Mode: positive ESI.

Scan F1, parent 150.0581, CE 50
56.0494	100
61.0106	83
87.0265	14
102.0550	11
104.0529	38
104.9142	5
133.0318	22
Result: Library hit: Methionine; C5H11NO2S; [M+H]+; CSCCC(N)C(=O)O. Class: Organic acids and derivatives > Carboxylic acids and derivatives. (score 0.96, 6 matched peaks). tR 0.2 min.
Assigned peaks: 56.0494: C3H6N+ loss of C2H6O2S | 61.0106: C2H5S+ loss of C3H7NO2 | 87.0265: C4H7S+ loss of CH5NO2 | 102.0550: C4H8NO2+ loss of CH4S | 104.0529: C4H10NS+ loss of CH2O2 | 133.0318: C5H9O2S+ loss of NH3

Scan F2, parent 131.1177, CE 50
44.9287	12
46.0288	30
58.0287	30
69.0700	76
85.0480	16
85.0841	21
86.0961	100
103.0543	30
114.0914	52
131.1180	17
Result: C6H15N2O+; most likely C6H14N2O as [M+H]+. No structure assigned. Likely class: Carboxylic acids and derivatives. Confidence 0.97. tR 0.2 min.
Assigned peaks: 46.0288: CH4NO+ loss of C5H11N | 58.0287: C2H4NO+ loss of C4H11N | 69.0700: C5H9+ loss of CH6N2O | 86.0961: C5H12N+ loss of CH3NO | 114.0914: C6H12NO+ loss of NH3 | 131.1180: C6H15N2O+ precursor
Structure candidates for C6H14N2O [M+H]+, most likely first: N-(5-aminopentyl)formamide, NCCCCCNC=O: 0.45 | something else: 0.55

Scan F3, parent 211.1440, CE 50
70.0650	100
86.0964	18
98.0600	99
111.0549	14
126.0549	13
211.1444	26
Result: Ion formula C11H19N2O2+; adduct and structure open. Likely class: Carboxylic acids and derivatives. Confidence 1.00. tR 0.2 min.
Assigned peaks: 70.0650: C4H8N+ | 86.0964: C5H12N+ | 98.0600: C5H8NO+ | 111.0549: C5H7N2O+ | 126.0549: C6H8NO2+ loss of C5H11N | 211.1444: C11H19N2O2+ precursor

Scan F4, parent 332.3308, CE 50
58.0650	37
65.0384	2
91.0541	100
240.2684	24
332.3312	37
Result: [M]+ of C23H42N: Benzyl-dimethyl-tetradecylammonium, CCCCCCCCCCCCCC[N+](C)(C)Cc1ccccc1, or an isomer much like it. Likely class: Benzene and substituted derivatives. Confidence 0.97. tR 0.2 min.
Assigned peaks: 58.0650: C3H8N+ | 91.0541: C7H7+ | 240.2684: C16H34N+ loss of C7H8 | 332.3312: C23H42N+ precursor
Structure candidates for C23H42N [M]+, most likely first: Benzyl-dimethyl-tetradecylammonium, CCCCCCCCCCCCCC[N+](C)(C)Cc1ccccc1: 0.97 | something else: 0.03

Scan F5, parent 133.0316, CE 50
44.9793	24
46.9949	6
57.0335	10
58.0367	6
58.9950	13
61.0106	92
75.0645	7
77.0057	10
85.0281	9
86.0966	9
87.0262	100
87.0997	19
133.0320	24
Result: Ion formula C5H9O2S+; adduct and structure open. Confidence 1.00. tR 0.2 min.
Assigned peaks: 44.9793: CHS+ loss of C4H8O2 | 46.9949: CH3S+ loss of C4H6O2 | 57.0335: C3H5O+ loss of C2H4OS | 58.9950: C2H3S+ loss of C3H6O2 | 61.0106: C2H5S+ loss of C3H4O2 | 77.0057: C2H5OS+ loss of C3H4O | 85.0281: C4H5O2+ loss of CH4S | 87.0262: C4H7S+ loss of CH2O2 | 133.0320: C5H9O2S+ precursor

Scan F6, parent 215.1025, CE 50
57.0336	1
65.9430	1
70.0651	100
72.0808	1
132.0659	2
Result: Ion formula C9H15N2O4+; adduct and structure open. Likely class: Carboxylic acids and derivatives. Confidence 0.98. tR 0.2 min.
Assigned peaks: 70.0651: C4H8N+

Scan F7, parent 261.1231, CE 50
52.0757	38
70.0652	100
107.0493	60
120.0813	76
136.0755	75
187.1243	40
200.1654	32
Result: [M+H]+ of C14H16N2O3: cyclo(tyrosyl-prolyl), O=C1NC(Cc2ccc(O)cc2)C(=O)N2CCCC12, or an isomer much like it. Likely class: Carboxylic acids and derivatives. Confidence 0.92. tR 0.2 min.
Assigned peaks: 70.0652: C4H8N+ | 107.0493: C7H7O+ | 120.0813: C8H10N+ | 136.0755: C8H10NO+
Structure candidates for C14H16N2O3 [M+H]+, most likely first: cyclo(tyrosyl-prolyl), O=C1NC(Cc2ccc(O)cc2)C(=O)N2CCCC12: 0.47 | something else: 0.53

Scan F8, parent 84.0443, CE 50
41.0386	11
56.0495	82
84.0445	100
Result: Ion formula C4H6NO+; adduct and structure open. Possibly formed in the source. Confidence 1.00. tR 0.2 min.
Assigned peaks: 41.0386: C3H5+ loss of HNCO | 56.0495: C3H6N+ loss of CO | 84.0445: C4H6NO+ precursor

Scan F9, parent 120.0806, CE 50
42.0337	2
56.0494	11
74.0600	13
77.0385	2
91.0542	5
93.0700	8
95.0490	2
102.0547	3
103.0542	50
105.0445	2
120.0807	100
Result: Ion formula C8H10N+; adduct and structure open. Possibly formed in the source. Confidence 1.00. tR 0.2 min.
Assigned peaks: 56.0494: C3H6N+ loss of C5H4 | 91.0542: C7H7+ loss of CH3N | 93.0700: C7H9+ loss of HCN | 103.0542: C8H7+ loss of NH3 | 120.0807: C8H10N+ precursor

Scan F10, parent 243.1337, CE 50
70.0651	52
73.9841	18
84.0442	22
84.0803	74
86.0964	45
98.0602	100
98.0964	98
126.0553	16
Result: Ion formula C11H19N2O4+; adduct and structure open. Confidence 0.99. tR 0.2 min.
Assigned peaks: 70.0651: C4H8N+ | 84.0442: C4H6NO+ | 84.0803: C5H10N+ | 86.0964: C5H12N+ | 98.0602: C5H8NO+ | 98.0964: C6H12N+ | 126.0553: C6H8NO2+

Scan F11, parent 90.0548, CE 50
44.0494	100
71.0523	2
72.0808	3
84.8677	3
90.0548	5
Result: Ion formula C3H8NO2+; adduct and structure open. Confidence 1.00. tR 0.2 min.
Assigned peaks: 44.0494: C2H6N+ loss of CH2O2 | 90.0548: C3H8NO2+ precursor
Structure candidates for C3H7NO2 [M+H]+, most likely first: Alanine, CC(N)C(=O)O: 0.05 | Sarcosine, CNCC(=O)O: 0.04 | beta-Alanine, NCCC(=O)O: 0.03 | something else: 0.88

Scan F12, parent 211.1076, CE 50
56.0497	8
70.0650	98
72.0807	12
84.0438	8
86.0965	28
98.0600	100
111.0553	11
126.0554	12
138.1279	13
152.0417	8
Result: Ion formula C10H15N2O3+; adduct and structure open. Confidence 0.99. tR 0.2 min.
Assigned peaks: 56.0497: C3H6N+ | 70.0650: C4H8N+ | 72.0807: C4H10N+ | 84.0438: C4H6NO+ | 86.0965: C5H12N+ | 98.0600: C5H8NO+ | 111.0553: C5H7N2O+ | 126.0554: C6H8NO2+ loss of C4H7NO
Structure candidates for C10H14N2O3 [M+H]+, most likely first: Cyclic-Pro-hyp, O=C1C2CC(O)CN2C(=O)C2CCCN12: 0.10 | something else: 0.90

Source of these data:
Instrument: Thermo Orbitrap Exploris 240
Run type: pooled QC
Sample: material: Bacterial cells
Study: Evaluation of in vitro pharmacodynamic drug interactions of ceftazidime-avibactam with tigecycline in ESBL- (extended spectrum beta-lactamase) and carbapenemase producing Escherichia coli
